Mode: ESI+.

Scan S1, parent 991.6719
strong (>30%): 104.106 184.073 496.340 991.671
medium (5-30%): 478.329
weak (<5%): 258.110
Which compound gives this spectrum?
Composition C48H101N2O14P2+; not identified further. Likely class: Glycerophospholipids. RT 11.8 min.
Annotated peaks: m/z 991.671 C48H101N2O14P2+ precursor; m/z 496.340 C31H46NO4+; m/z 478.329 C31H44NO3+; m/z 184.073 C5H15NO4P+; m/z 104.106 C5H14NO+

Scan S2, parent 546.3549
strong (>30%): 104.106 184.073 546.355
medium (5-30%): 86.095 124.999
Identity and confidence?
LPC 20:3, C28H52NO7P, [M+H]+; lysophosphatidylcholine by its class-specific fragments. RT 11.8 min.
Annotated peaks: m/z 546.355 C28H53NO7P+ precursor; m/z 124.999 C2H6O4P+; m/z 104.106 C5H14NO+; m/z 86.095 C5H12N+

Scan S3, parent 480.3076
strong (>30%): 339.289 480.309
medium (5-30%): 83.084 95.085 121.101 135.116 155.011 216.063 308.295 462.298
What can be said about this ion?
LPE 18:1, C23H46NO7P, [M+H]+; lysophosphatidylethanolamine by its class-specific fragments. RT 12.0 min.
Annotated peaks: m/z 480.309 C23H47NO7P+ precursor; m/z 135.116 C10H15+; m/z 121.101 C9H13+; m/z 95.085 C7H11+; m/z 83.084 C6H11+

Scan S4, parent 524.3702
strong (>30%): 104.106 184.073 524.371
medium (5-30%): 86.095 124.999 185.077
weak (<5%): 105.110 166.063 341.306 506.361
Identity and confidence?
[M+H]+ of LPC 18:0, C26H54NO7P (rule-based lipid annotation). RT 13.0 min.
Annotated peaks: m/z 524.371 C26H55NO7P+ precursor; m/z 166.063 C5H13NO3P+; m/z 124.999 C2H6O4P+; m/z 104.106 C5H14NO+; m/z 86.095 C5H12N+

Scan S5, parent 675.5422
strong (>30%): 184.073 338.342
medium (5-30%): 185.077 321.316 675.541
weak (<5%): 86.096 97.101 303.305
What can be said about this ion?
Lipid: SM 32:1;O2 (C37H75N2O6P, [M+H]+). RT 17.9 min.

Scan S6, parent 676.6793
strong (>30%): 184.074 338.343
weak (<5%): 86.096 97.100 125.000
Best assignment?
No confident match or formula. RT 18.0 min.

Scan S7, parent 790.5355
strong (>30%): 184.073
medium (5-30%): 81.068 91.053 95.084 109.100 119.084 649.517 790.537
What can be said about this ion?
Level 4: C45H77NO8P+. RT 20.8 min.
Annotated peaks: m/z 790.537 C45H77NO8P+ precursor; m/z 649.517 C43H69O4+; m/z 119.084 C9H11+; m/z 109.100 C8H13+; m/z 95.084 C7H11+; m/z 91.053 C7H7+

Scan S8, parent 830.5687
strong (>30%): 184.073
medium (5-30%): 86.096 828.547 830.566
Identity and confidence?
C48H81NO8P+; most likely C48H80NO8P as [M+H]+. No structure assigned. RT 22.2 min.
Annotated peaks: m/z 830.566 C48H81NO8P+ precursor; m/z 184.073 C5H15NO4P+; m/z 86.096 C5H12N+

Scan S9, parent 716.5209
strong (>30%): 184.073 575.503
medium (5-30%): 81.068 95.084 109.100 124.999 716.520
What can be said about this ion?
Composition C39H75NO8P+; not identified further. RT 22.6 min.
Annotated peaks: m/z 716.520 C39H75NO8P+ precursor; m/z 184.073 C5H15NO4P+; m/z 124.999 C2H6O4P+; m/z 109.100 C8H13+; m/z 95.084 C7H11+; m/z 81.068 C6H9+

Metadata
Organism: Mus musculus
MS platform: impact II
Preparation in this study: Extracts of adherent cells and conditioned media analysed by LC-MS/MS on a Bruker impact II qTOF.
Sample metadata: treatment: unexposed control; strain: RAW264.7; time: 3 h post exposure; material: cells
Title: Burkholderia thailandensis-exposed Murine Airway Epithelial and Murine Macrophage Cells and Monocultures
